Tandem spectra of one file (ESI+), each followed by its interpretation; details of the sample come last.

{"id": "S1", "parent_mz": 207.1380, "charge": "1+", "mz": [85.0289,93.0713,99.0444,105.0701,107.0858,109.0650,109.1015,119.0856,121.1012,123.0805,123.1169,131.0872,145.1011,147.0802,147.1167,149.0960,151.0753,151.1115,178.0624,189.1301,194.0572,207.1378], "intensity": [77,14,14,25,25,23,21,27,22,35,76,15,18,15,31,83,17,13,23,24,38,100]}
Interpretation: Composition C13H19O2+; not identified further. RT = 115 s.
Assigned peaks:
m/z 85.0289 C4H5O2+
m/z 99.0444 C5H7O2+
m/z 105.0701 C8H9+
m/z 107.0858 C8H11+
m/z 109.0650 C7H9O+ loss of C6H10O
m/z 109.1015 C8H13+ loss of C5H6O2
m/z 119.0856 C9H11+ loss of C4H8O2
m/z 121.1012 C9H13+ loss of C4H6O2
m/z 123.0805 C8H11O+ loss of C5H8O
m/z 123.1169 C9H15+ loss of C4H4O2
m/z 145.1011 C11H13+ loss of C2H6O2
m/z 147.0802 C10H11O+ loss of C3H8O
m/z 147.1167 C11H15+ loss of C2H4O2
m/z 149.0960 C10H13O+ loss of C3H6O
m/z 151.0753 C9H11O2+ loss of C4H8
m/z 151.1115 C10H15O+ loss of C3H4O
m/z 207.1378 C13H19O2+ precursor

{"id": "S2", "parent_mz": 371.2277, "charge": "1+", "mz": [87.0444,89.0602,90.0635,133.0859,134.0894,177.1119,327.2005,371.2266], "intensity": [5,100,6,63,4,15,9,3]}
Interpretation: Composition C16H35O9+; not identified further. Likely class: Organooxygen compounds. RT = 116 s.
Assigned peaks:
m/z 87.0444 C4H7O2+
m/z 89.0602 C4H9O2+
m/z 133.0859 C6H13O3+
m/z 177.1119 C8H17O4+
m/z 327.2005 C14H31O8+ loss of C2H4O
m/z 371.2266 C16H35O9+ precursor

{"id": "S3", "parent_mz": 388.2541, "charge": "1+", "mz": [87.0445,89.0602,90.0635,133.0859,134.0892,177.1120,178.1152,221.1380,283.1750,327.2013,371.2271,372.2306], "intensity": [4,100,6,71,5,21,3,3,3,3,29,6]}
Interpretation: C16H34O9, seen as [M+NH4]+; assigned to Octaethylene glycol, OCCOCCOCCOCCOCCOCCOCCOCCO. Likely class: Organooxygen compounds. RT = 117 s.
Ranked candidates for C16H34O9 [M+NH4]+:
0.90 Octaethylene glycol, OCCOCCOCCOCCOCCOCCOCCOCCO
0.10 not listed
Assigned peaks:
m/z 89.0602 C4H9O2+ from *CCOCCO
m/z 133.0859 C6H13O3+ from *CCOCCOCCO
m/z 177.1120 C8H17O4+ from *CCOCCOCCOCCO
m/z 371.2271 C16H35O9+ loss of NH3

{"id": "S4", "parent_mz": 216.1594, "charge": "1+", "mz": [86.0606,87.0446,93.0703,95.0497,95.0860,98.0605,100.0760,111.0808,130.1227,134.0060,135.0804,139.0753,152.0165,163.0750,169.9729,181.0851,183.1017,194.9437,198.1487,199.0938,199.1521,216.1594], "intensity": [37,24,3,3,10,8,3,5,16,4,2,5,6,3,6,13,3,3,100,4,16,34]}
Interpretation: Ion C11H22NO3+, likely [M+H]+ of C11H21NO3; structure open. RT = 117 s.
Assigned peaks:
m/z 86.0606 C4H8NO+
m/z 87.0446 C4H7O2+
m/z 95.0860 C7H11+
m/z 98.0605 C5H8NO+
m/z 111.0808 C7H11O+
m/z 130.1227 C7H16NO+ loss of C4H6O2
m/z 139.0753 C8H11O2+ loss of C3H11NO
m/z 198.1487 C11H20NO2+ loss of H2O
m/z 216.1594 C11H22NO3+ precursor

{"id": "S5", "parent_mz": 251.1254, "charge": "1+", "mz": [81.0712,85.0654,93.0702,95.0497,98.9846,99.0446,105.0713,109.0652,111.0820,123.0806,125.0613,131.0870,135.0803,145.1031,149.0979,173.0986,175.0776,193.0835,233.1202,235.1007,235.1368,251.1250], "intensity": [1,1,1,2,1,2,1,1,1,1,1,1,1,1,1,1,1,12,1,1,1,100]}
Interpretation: Composition C12H20NaO4+; not identified further. RT = 119 s.
Assigned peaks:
m/z 85.0654 C5H9O+
m/z 93.0702 C7H9+
m/z 95.0497 C6H7O+
m/z 99.0446 C5H7O2+
m/z 109.0652 C7H9O+
m/z 123.0806 C8H11O+
m/z 135.0803 C9H11O+
m/z 193.0835 C9H14NaO3+ loss of C3H6O
m/z 251.1250 C12H20NaO4+ precursor

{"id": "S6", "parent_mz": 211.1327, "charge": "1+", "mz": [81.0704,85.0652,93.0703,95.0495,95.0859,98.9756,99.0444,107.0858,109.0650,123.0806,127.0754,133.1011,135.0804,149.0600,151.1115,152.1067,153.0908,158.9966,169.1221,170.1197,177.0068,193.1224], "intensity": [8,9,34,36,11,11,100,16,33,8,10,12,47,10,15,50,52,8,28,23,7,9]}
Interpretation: Composition C12H19O3+; not identified further. RT = 119 s.
Assigned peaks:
m/z 81.0704 C6H9+
m/z 85.0652 C5H9O+
m/z 93.0703 C7H9+
m/z 95.0495 C6H7O+
m/z 95.0859 C7H11+
m/z 99.0444 C5H7O2+
m/z 107.0858 C8H11+
m/z 109.0650 C7H9O+
m/z 123.0806 C8H11O+ loss of C4H8O2
m/z 127.0754 C7H11O2+ loss of C5H8O
m/z 133.1011 C10H13+ loss of C2H6O3
m/z 135.0804 C9H11O+ loss of C3H8O2
m/z 149.0600 C9H9O2+ loss of C3H10O
m/z 151.1115 C10H15O+ loss of C2H4O2
m/z 153.0908 C9H13O2+ loss of C3H6O
m/z 169.1221 C10H17O2+ loss of C2H2O
m/z 193.1224 C12H17O2+ loss of H2O

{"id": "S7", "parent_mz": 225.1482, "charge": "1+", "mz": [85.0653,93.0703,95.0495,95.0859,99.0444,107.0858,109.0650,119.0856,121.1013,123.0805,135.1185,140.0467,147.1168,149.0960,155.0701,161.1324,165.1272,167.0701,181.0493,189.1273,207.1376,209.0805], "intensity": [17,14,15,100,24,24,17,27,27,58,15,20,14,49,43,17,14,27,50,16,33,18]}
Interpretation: Ion C13H21O3+, likely [M+H]+ of C13H20O3; structure open. RT = 121 s.
Assigned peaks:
m/z 85.0653 C5H9O+
m/z 93.0703 C7H9+
m/z 95.0495 C6H7O+
m/z 95.0859 C7H11+
m/z 99.0444 C5H7O2+
m/z 107.0858 C8H11+
m/z 109.0650 C7H9O+
m/z 119.0856 C9H11+
m/z 121.1013 C9H13+
m/z 123.0805 C8H11O+
m/z 140.0467 C7H8O3+•
m/z 147.1168 C11H15+ loss of C2H6O3
m/z 149.0960 C10H13O+ loss of C3H8O2
m/z 155.0701 C8H11O3+ loss of C5H10
m/z 161.1324 C12H17+ loss of CH2O2 + H2O
m/z 165.1272 C11H17O+ loss of C2H4O2
m/z 167.0701 C9H11O3+ loss of C4H10
m/z 189.1273 C13H17O+ loss of 2 H2O
m/z 207.1376 C13H19O2+ loss of H2O

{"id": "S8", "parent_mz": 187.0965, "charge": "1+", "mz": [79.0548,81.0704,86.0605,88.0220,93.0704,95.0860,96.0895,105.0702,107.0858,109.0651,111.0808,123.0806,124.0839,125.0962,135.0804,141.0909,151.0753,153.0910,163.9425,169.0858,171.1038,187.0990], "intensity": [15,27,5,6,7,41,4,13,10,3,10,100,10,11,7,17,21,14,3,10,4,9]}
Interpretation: Composition C9H15O4+; not identified further. RT = 123 s.
Assigned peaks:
m/z 79.0548 C6H7+
m/z 81.0704 C6H9+
m/z 93.0704 C7H9+ loss of C2H6O4
m/z 95.0860 C7H11+ loss of C2H4O4
m/z 105.0702 C8H9+ loss of CH6O4
m/z 107.0858 C8H11+ loss of CH4O4
m/z 111.0808 C7H11O+ loss of C2H4O3
m/z 123.0806 C8H11O+ loss of CH2O2 + H2O
m/z 125.0962 C8H13O+ loss of CH2O3
m/z 141.0909 C8H13O2+ loss of CH2O2
m/z 151.0753 C9H11O2+ loss of 2 H2O
m/z 169.0858 C9H13O3+ loss of H2O
m/z 187.0990 C9H15O4+ precursor

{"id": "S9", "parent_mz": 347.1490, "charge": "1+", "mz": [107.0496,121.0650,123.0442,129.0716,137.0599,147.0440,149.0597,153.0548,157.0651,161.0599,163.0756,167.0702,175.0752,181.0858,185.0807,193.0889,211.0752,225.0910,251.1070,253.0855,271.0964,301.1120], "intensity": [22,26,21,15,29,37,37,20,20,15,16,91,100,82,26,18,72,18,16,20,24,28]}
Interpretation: Ion C19H23O6+, likely [M+H]+ of C19H22O6; structure open. RT = 125 s.
Assigned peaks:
m/z 107.0496 C7H7O+
m/z 121.0650 C8H9O+
m/z 123.0442 C7H7O2+
m/z 137.0599 C8H9O2+
m/z 147.0440 C9H7O2+
m/z 149.0597 C9H9O2+
m/z 153.0548 C8H9O3+
m/z 157.0651 C11H9O+
m/z 161.0599 C10H9O2+
m/z 163.0756 C10H11O2+
m/z 167.0702 C9H11O3+
m/z 175.0752 C11H11O2+
m/z 181.0858 C10H13O3+
m/z 185.0807 C9H13O4+
m/z 211.0752 C14H11O2+
m/z 225.0910 C15H13O2+
m/z 251.1070 C17H15O2+ loss of C2H8O4
m/z 253.0855 C16H13O3+ loss of C3H10O3
m/z 271.0964 C16H15O4+ loss of C3H8O2

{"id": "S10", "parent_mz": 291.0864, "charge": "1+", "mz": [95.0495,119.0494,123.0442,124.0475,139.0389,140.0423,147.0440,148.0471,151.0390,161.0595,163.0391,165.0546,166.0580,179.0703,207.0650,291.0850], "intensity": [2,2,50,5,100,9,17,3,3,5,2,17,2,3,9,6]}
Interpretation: [M+H]+, C15H14O6, Oc1cc(O)c2c(c1)OC(c1ccc(O)c(O)c1)C(O)C2, epicatechin [level 2] Alternative with the same formula: 3`,4,4`,5,7-Pentahydroxyflavan (Oc1cc(O)c2c(c1)OC(c1ccc(O)c(O)c1)CC2O). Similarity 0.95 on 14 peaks. RT = 126 s.
Assigned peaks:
m/z 95.0495 C6H7O+
m/z 119.0494 C8H7O+
m/z 123.0442 C7H7O2+
m/z 139.0389 C7H7O3+
m/z 147.0440 C9H7O2+
m/z 151.0390 C8H7O3+
m/z 161.0595 C10H9O2+
m/z 163.0391 C9H7O3+
m/z 165.0546 C9H9O3+
m/z 179.0703 C10H11O3+
m/z 207.0650 C11H11O4+ loss of C4H4O2
m/z 291.0850 C15H15O6+ precursor

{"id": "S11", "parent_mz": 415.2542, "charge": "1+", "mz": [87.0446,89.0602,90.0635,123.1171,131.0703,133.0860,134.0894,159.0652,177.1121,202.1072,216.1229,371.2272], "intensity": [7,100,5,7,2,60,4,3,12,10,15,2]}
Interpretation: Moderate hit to Nonaethylene glycol, OCCOCCOCCOCCOCCOCCOCCOCCOCCO; C18H38O10 as [M+H]+. The formula is firmer than the structure. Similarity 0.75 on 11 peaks. RT = 126 s.
Assigned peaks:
m/z 87.0446 C4H7O2+
m/z 89.0602 C4H9O2+
m/z 131.0703 C6H11O3+
m/z 133.0860 C6H13O3+
m/z 177.1121 C8H17O4+
m/z 371.2272 C16H35O9+ loss of C2H4O

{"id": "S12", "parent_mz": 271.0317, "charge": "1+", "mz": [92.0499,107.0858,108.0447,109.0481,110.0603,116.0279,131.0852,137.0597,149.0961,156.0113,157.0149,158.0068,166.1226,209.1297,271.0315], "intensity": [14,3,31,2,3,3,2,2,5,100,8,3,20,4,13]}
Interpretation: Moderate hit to sulfamethizole, c1(N)ccc(S(=O)(=O)Nc2nnc(C)s2)cc1; C9H10N4O2S2 as [M+H]+. The formula is firmer than the structure. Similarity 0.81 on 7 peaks. RT = 126 s.
Assigned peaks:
m/z 92.0499 C6H6N+
m/z 108.0447 C6H6NO+
m/z 116.0279 C3H6N3S+
m/z 156.0113 C6H6NO2S+
m/z 271.0315 C9H11N4O2S2+ precursor

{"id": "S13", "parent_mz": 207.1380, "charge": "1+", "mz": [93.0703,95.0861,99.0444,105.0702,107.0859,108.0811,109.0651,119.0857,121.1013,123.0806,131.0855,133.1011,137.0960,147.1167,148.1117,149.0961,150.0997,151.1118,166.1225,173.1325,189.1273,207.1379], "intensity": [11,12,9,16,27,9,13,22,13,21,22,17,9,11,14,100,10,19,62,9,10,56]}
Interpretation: Composition C13H19O2+; not identified further. RT = 126 s.
Assigned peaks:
m/z 93.0703 C7H9+
m/z 95.0861 C7H11+
m/z 99.0444 C5H7O2+
m/z 105.0702 C8H9+
m/z 107.0859 C8H11+
m/z 109.0651 C7H9O+ loss of C6H10O
m/z 119.0857 C9H11+ loss of C4H8O2
m/z 121.1013 C9H13+ loss of C4H6O2
m/z 123.0806 C8H11O+ loss of C5H8O
m/z 131.0855 C10H11+ loss of C3H8O2
m/z 133.1011 C10H13+ loss of C3H6O2
m/z 137.0960 C9H13O+ loss of C4H6O
m/z 147.1167 C11H15+ loss of C2H4O2
m/z 149.0961 C10H13O+ loss of C3H6O
m/z 151.1118 C10H15O+ loss of C3H4O
m/z 189.1273 C13H17O+ loss of H2O
m/z 207.1379 C13H19O2+ precursor

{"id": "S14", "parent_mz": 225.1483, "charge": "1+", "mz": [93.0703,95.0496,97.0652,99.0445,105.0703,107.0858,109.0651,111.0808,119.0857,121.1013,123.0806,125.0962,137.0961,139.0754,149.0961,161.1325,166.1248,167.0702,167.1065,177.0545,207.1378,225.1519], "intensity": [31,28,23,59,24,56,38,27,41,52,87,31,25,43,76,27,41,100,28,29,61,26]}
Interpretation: Composition C13H21O3+; not identified further. RT = 127 s.
Assigned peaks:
m/z 93.0703 C7H9+
m/z 95.0496 C6H7O+
m/z 97.0652 C6H9O+
m/z 99.0445 C5H7O2+
m/z 105.0703 C8H9+
m/z 107.0858 C8H11+
m/z 109.0651 C7H9O+
m/z 111.0808 C7H11O+
m/z 119.0857 C9H11+
m/z 121.1013 C9H13+
m/z 123.0806 C8H11O+
m/z 125.0962 C8H13O+
m/z 137.0961 C9H13O+ loss of C4H8O2
m/z 139.0754 C8H11O2+ loss of C5H10O
m/z 149.0961 C10H13O+ loss of C3H8O2
m/z 161.1325 C12H17+ loss of CH2O2 + H2O
m/z 167.0702 C9H11O3+ loss of C4H10
m/z 167.1065 C10H15O2+ loss of C3H6O
m/z 207.1378 C13H19O2+ loss of H2O

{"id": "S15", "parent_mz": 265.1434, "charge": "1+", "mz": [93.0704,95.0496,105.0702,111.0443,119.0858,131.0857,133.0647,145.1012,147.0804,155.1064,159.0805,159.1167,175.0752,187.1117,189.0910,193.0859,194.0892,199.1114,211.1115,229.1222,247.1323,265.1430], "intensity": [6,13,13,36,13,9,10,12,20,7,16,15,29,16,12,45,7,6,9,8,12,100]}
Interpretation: Composition C15H21O4+; not identified further. RT = 131 s.
Assigned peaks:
m/z 93.0704 C7H9+
m/z 95.0496 C6H7O+
m/z 105.0702 C8H9+
m/z 111.0443 C6H7O2+
m/z 119.0858 C9H11+
m/z 131.0857 C10H11+
m/z 133.0647 C9H9O+
m/z 145.1012 C11H13+
m/z 147.0804 C10H11O+
m/z 155.1064 C9H15O2+
m/z 159.0805 C11H11O+
m/z 159.1167 C12H15+
m/z 175.0752 C11H11O2+ loss of C4H10O2
m/z 187.1117 C13H15O+ loss of C2H6O3
m/z 189.0910 C12H13O2+ loss of C3H8O2
m/z 193.0859 C11H13O3+ loss of C4H8O
m/z 199.1114 C14H15O+ loss of CH6O3
m/z 211.1115 C15H15O+ loss of 3 H2O
m/z 229.1222 C15H17O2+ loss of 2 H2O
m/z 247.1323 C15H19O3+ loss of H2O
m/z 265.1430 C15H21O4+ precursor

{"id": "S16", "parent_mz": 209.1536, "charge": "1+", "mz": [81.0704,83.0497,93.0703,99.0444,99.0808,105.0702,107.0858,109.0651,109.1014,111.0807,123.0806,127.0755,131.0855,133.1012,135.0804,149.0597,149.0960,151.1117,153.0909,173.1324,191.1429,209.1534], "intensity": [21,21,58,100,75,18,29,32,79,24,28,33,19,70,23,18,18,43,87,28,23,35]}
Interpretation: Composition C13H21O2+; not identified further. RT = 132 s.
Assigned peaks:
m/z 81.0704 C6H9+
m/z 83.0497 C5H7O+
m/z 93.0703 C7H9+
m/z 99.0444 C5H7O2+
m/z 99.0808 C6H11O+
m/z 105.0702 C8H9+
m/z 107.0858 C8H11+
m/z 109.0651 C7H9O+
m/z 109.1014 C8H13+
m/z 111.0807 C7H11O+ loss of C6H10O
m/z 123.0806 C8H11O+ loss of C5H10O
m/z 127.0755 C7H11O2+ loss of C6H10
m/z 131.0855 C10H11+ loss of C3H10O2
m/z 133.1012 C10H13+ loss of C3H8O2
m/z 135.0804 C9H11O+ loss of C4H10O
m/z 149.0960 C10H13O+ loss of C3H8O
m/z 151.1117 C10H15O+ loss of C3H6O
m/z 153.0909 C9H13O2+ loss of C4H8
m/z 173.1324 C13H17+ loss of 2 H2O
m/z 191.1429 C13H19O+ loss of H2O
m/z 209.1534 C13H21O2+ precursor

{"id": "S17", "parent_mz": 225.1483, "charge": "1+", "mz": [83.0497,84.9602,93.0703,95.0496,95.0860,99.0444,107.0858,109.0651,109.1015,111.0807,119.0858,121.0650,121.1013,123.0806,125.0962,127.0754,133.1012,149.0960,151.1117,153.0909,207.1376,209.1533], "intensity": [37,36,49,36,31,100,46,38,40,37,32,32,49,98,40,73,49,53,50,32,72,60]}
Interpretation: Composition C13H21O3+; not identified further. RT = 132 s.
Assigned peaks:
m/z 83.0497 C5H7O+
m/z 93.0703 C7H9+
m/z 95.0496 C6H7O+
m/z 95.0860 C7H11+
m/z 99.0444 C5H7O2+
m/z 107.0858 C8H11+
m/z 109.0651 C7H9O+
m/z 109.1015 C8H13+
m/z 111.0807 C7H11O+
m/z 119.0858 C9H11+
m/z 121.0650 C8H9O+
m/z 121.1013 C9H13+
m/z 123.0806 C8H11O+
m/z 125.0962 C8H13O+
m/z 127.0754 C7H11O2+ loss of C6H10O
m/z 133.1012 C10H13+ loss of C3H8O3
m/z 149.0960 C10H13O+ loss of C3H8O2
m/z 151.1117 C10H15O+ loss of C3H6O2
m/z 153.0909 C9H13O2+ loss of C4H8O
m/z 207.1376 C13H19O2+ loss of H2O

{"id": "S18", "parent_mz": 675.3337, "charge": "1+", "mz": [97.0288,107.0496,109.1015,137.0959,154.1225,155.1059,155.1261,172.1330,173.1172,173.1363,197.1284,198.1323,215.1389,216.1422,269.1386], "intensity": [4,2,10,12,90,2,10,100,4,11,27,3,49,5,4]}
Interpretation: No confident match or formula. RT = 134 s

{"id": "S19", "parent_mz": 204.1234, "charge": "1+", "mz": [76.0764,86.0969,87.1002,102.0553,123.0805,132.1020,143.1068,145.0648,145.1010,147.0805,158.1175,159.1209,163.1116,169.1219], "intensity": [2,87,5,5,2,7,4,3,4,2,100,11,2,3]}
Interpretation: Composition C9H18NO4+; not identified further. Likely class: Carboxylic acids and derivatives. RT = 135 s.
Assigned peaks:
m/z 86.0969 C5H12N+
m/z 102.0553 C4H8NO2+
m/z 132.1020 C6H14NO2+ loss of C3H4O2
m/z 158.1175 C8H16NO2+ loss of CH2O2

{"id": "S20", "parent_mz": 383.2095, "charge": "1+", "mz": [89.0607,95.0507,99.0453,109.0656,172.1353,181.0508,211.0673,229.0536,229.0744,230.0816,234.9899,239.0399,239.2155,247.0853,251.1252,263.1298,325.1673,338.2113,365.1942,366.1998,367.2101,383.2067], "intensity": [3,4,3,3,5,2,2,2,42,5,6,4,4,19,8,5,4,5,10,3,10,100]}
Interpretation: No confident match or formula. RT = 135 s

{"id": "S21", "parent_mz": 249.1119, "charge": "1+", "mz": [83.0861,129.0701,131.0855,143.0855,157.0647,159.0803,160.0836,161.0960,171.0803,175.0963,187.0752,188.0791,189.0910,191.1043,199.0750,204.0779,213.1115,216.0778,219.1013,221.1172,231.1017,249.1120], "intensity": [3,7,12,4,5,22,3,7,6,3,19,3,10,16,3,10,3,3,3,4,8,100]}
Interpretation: Composition C14H17O4+; not identified further. RT = 137 s.
Assigned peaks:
m/z 83.0861 C6H11+
m/z 129.0701 C10H9+
m/z 131.0855 C10H11+
m/z 143.0855 C11H11+
m/z 157.0647 C11H9O+ loss of C3H8O3
m/z 159.0803 C11H11O+ loss of C3H6O3
m/z 161.0960 C11H13O+ loss of C3H4O3
m/z 171.0803 C12H11O+ loss of C2H6O3
m/z 187.0752 C12H11O2+ loss of C2H6O2
m/z 189.0910 C12H13O2+ loss of C2H4O2
m/z 199.0750 C13H11O2+ loss of CH6O2
m/z 204.0779 C12H12O3+•
m/z 216.0778 C13H12O3+•
m/z 219.1013 C13H15O3+ loss of CH2O
m/z 221.1172 C13H17O3+ loss of CO
m/z 231.1017 C14H15O3+ loss of H2O
m/z 249.1120 C14H17O4+ precursor

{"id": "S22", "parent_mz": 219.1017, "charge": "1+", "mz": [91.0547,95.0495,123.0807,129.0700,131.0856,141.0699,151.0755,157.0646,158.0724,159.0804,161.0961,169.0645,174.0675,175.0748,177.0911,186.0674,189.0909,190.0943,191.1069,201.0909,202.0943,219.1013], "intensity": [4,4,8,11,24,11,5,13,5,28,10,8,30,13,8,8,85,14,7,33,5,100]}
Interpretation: Composition C13H15O3+; not identified further. RT = 137 s.
Assigned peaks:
m/z 91.0547 C7H7+
m/z 95.0495 C6H7O+
m/z 123.0807 C8H11O+ loss of C5H4O2
m/z 129.0700 C10H9+ loss of C3H6O3
m/z 131.0856 C10H11+ loss of C3H4O3
m/z 141.0699 C11H9+ loss of C2H6O3
m/z 151.0755 C9H11O2+ loss of C4H4O
m/z 157.0646 C11H9O+ loss of C2H6O2
m/z 159.0804 C11H11O+ loss of C2H4O2
m/z 161.0961 C11H13O+ loss of C2H2O2
m/z 169.0645 C12H9O+ loss of CH6O2
m/z 174.0675 C11H10O2+•
m/z 175.0748 C11H11O2+ loss of C2H4O
m/z 177.0911 C11H13O2+ loss of C2H2O
m/z 189.0909 C12H13O2+ loss of CH2O
m/z 191.1069 C12H15O2+ loss of CO
m/z 201.0909 C13H13O2+ loss of H2O
m/z 219.1013 C13H15O3+ precursor

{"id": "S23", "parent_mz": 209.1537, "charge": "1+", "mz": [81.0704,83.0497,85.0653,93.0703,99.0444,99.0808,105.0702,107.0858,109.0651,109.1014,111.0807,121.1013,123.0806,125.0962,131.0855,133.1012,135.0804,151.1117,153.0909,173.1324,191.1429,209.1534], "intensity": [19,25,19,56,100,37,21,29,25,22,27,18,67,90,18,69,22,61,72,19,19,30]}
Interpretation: Composition C13H21O2+; not identified further. RT = 138 s.
Assigned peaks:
m/z 81.0704 C6H9+
m/z 83.0497 C5H7O+
m/z 85.0653 C5H9O+
m/z 93.0703 C7H9+
m/z 99.0444 C5H7O2+
m/z 99.0808 C6H11O+
m/z 105.0702 C8H9+
m/z 107.0858 C8H11+
m/z 109.0651 C7H9O+
m/z 109.1014 C8H13+
m/z 111.0807 C7H11O+ loss of C6H10O
m/z 121.1013 C9H13+ loss of C4H8O2
m/z 123.0806 C8H11O+ loss of C5H10O
m/z 125.0962 C8H13O+ loss of C5H8O
m/z 131.0855 C10H11+ loss of C3H10O2
m/z 133.1012 C10H13+ loss of C3H8O2
m/z 135.0804 C9H11O+ loss of C4H10O
m/z 151.1117 C10H15O+ loss of C3H6O
m/z 153.0909 C9H13O2+ loss of C4H8
m/z 173.1324 C13H17+ loss of 2 H2O
m/z 191.1429 C13H19O+ loss of H2O
m/z 209.1534 C13H21O2+ precursor

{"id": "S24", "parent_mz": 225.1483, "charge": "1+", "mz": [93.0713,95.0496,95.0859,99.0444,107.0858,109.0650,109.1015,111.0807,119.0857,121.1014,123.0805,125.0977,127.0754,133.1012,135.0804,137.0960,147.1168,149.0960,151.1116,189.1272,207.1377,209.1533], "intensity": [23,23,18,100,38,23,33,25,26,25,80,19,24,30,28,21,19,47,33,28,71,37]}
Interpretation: Composition C13H21O3+; not identified further. RT = 138 s.
Assigned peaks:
m/z 95.0496 C6H7O+
m/z 95.0859 C7H11+
m/z 99.0444 C5H7O2+
m/z 107.0858 C8H11+
m/z 109.0650 C7H9O+
m/z 109.1015 C8H13+
m/z 111.0807 C7H11O+
m/z 119.0857 C9H11+
m/z 121.1014 C9H13+
m/z 123.0805 C8H11O+
m/z 127.0754 C7H11O2+ loss of C6H10O
m/z 133.1012 C10H13+ loss of C3H8O3
m/z 135.0804 C9H11O+ loss of C4H10O2
m/z 137.0960 C9H13O+ loss of C4H8O2
m/z 147.1168 C11H15+ loss of C2H6O3
m/z 149.0960 C10H13O+ loss of C3H8O2
m/z 151.1116 C10H15O+ loss of C3H6O2
m/z 189.1272 C13H17O+ loss of 2 H2O
m/z 207.1377 C13H19O2+ loss of H2O

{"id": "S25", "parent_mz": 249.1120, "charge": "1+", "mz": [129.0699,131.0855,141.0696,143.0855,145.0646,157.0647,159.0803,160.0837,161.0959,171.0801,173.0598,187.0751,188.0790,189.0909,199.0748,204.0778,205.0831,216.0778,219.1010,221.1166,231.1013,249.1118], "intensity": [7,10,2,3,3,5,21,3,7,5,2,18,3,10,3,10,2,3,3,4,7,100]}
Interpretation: Composition C14H17O4+; not identified further. Possibly formed in the source. RT = 142 s.
Assigned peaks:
m/z 129.0699 C10H9+
m/z 131.0855 C10H11+
m/z 141.0696 C11H9+
m/z 143.0855 C11H11+
m/z 145.0646 C10H9O+
m/z 157.0647 C11H9O+ loss of C3H8O3
m/z 159.0803 C11H11O+ loss of C3H6O3
m/z 161.0959 C11H13O+ loss of C3H4O3
m/z 171.0801 C12H11O+ loss of C2H6O3
m/z 173.0598 C11H9O2+ loss of C3H8O2
m/z 187.0751 C12H11O2+ loss of C2H6O2
m/z 189.0909 C12H13O2+ loss of C2H4O2
m/z 199.0748 C13H11O2+ loss of CH6O2
m/z 204.0778 C12H12O3+•
m/z 216.0778 C13H12O3+•
m/z 219.1010 C13H15O3+ loss of CH2O
m/z 221.1166 C13H17O3+ loss of CO
m/z 231.1013 C14H15O3+ loss of H2O
m/z 249.1118 C14H17O4+ precursor

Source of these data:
Study organism: Bike
Acquired on: Q Exactive
Preparation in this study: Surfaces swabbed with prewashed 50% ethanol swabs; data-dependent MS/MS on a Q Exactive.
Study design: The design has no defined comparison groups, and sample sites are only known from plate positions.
Extract: 50% ethanol swab
Material: swab of bike, helmet or lock surface
Setting: bike and helmet surfaces
Title: Wide MS Course Human Habitat Group 1
